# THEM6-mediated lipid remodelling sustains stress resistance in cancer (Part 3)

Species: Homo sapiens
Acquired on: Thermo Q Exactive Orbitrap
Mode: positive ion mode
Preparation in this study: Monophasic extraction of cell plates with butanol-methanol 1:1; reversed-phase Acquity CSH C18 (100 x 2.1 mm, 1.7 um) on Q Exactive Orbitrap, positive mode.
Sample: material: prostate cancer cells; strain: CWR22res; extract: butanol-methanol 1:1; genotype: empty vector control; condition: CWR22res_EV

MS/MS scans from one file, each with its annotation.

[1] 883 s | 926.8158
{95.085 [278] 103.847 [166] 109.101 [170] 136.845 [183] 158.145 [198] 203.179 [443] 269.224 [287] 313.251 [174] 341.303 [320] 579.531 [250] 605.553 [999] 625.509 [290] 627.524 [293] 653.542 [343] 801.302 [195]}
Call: The ion is C59H108NO6+. Class: Glycerolipids. (p = 1.00).
Peak formulas, by exact mass: 95.085: C7H11+; 109.101: C8H13+; 203.179: C15H23+; 269.224: C20H29+; 313.251: C22H33O+; 341.303: C21H41O3+; 579.531: C37H71O4+; 605.553: C42H71NO+•

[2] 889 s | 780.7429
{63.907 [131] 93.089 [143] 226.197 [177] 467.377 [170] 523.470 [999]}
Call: The ion is C49H98NO5+. (p = 0.90).
Peak formulas, by exact mass: 523.470: C33H63O4+

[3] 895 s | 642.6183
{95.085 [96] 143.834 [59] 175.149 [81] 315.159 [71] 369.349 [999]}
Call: Level 3: CE 16:0 | C43H76O2 | [M+NH4]+.
Peak formulas, by exact mass: 95.085: C7H11+; 369.349: C27H45+
